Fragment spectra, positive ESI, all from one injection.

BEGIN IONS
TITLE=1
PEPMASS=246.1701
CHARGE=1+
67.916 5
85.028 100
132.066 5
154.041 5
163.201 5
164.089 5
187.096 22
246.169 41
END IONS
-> Composition C12H24NO4+; not identified further. Confidence 0.91. Eluted at 1.5 min.
Fragment ions: m/z 246.169 C12H24NO4+ precursor; m/z 187.096 C9H15O4+ loss of C3H9N; m/z 132.066 C5H10NO3+; m/z 85.028 C4H5O2+

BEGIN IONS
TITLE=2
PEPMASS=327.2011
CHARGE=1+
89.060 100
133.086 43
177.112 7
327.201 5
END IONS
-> Composition C14H31O8+; not identified further. Likely class: Organooxygen compounds. Confidence 1.00. Eluted at 2.2 min.
Fragment ions: m/z 327.201 C14H31O8+ precursor; m/z 177.112 C8H17O4+; m/z 133.086 C6H13O3+; m/z 89.060 C4H9O2+

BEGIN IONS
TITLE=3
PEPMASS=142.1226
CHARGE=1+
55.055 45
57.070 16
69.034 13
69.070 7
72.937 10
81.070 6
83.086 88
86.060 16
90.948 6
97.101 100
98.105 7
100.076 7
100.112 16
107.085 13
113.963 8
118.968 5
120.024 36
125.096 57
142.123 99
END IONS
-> Composition C8H16NO+; not identified further. Confidence 0.99. Eluted at 2.6 min.
Fragment ions: m/z 142.123 C8H16NO+ precursor; m/z 125.096 C8H13O+ loss of NH3; m/z 107.085 C8H11+ loss of H2O + NH3; m/z 100.112 C6H14N+ loss of C2H2O; m/z 100.076 C5H10NO+ loss of C3H6; m/z 97.101 C7H13+ loss of CH3NO; m/z 86.060 C4H8NO+ loss of C4H8; m/z 83.086 C6H11+ loss of C2H5NO; m/z 81.070 C6H9+ loss of C2H7NO; m/z 69.070 C5H9+ loss of C3H7NO; m/z 69.034 C4H5O+ loss of C4H11N; m/z 57.070 C4H9+ loss of C4H7NO; m/z 55.055 C4H7+ loss of C4H9NO

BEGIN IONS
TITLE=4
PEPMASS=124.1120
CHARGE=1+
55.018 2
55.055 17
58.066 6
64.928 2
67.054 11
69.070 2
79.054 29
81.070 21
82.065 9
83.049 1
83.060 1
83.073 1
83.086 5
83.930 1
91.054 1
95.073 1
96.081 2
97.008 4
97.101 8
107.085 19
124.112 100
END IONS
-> Composition C8H14N+; not identified further. Confidence 0.95. Eluted at 2.6 min.
Fragment ions: m/z 124.112 C8H14N+ precursor; m/z 107.085 C8H11+ loss of NH3; m/z 97.101 C7H13+ loss of HCN; m/z 96.081 C6H10N+ loss of C2H4; m/z 83.086 C6H11+ loss of C2H3N; m/z 82.065 C5H8N+ loss of C3H6; m/z 81.070 C6H9+ loss of C2H5N; m/z 79.054 C6H7+ loss of C2H7N; m/z 69.070 C5H9+ loss of C3H5N; m/z 67.054 C5H7+ loss of C3H7N; m/z 58.066 C3H8N+ loss of C5H6; m/z 55.055 C4H7+ loss of C4H7N

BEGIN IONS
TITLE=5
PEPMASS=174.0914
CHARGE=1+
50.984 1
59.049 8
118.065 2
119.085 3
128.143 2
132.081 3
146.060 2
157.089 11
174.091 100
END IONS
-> Tentative composition C11H12NO+. Confidence 0.70. Eluted at 2.9 min.
Fragment ions: m/z 174.091 C11H12NO+ precursor; m/z 157.089 C11H11N+•; m/z 146.060 C9H8NO+ loss of C2H4; m/z 132.081 C9H10N+ loss of C2H2O; m/z 119.085 C9H11+ loss of C2HNO; m/z 118.065 C8H8N+ loss of C3H4O; m/z 59.049 C3H7O+

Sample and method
Species: Mus musculus
Mass spectrometer: Q Exactive
Study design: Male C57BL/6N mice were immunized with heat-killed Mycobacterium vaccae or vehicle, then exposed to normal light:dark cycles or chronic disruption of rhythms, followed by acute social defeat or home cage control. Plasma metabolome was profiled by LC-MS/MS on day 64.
Preparation in this study: Plasma extracted with 80% methanol, lyophilized, resuspended in 50% methanol; 5 µL injected on C18 reverse-phase UHPLC, Q Exactive, positive mode, data-dependent MS/MS.
Time: day 64
Setting: normal light:dark cycle
Strain: C57BL/6N
Social defeat: yes
Method: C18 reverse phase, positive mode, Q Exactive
Material: blood plasma
Latitude and longitude as deposited: 40.10 N, 107.25 W
Treatment: heat-killed Mycobacterium vaccae immunization
Dataset: ONR Primary - plasma
Tags: GNPS, sleep, metabolomics
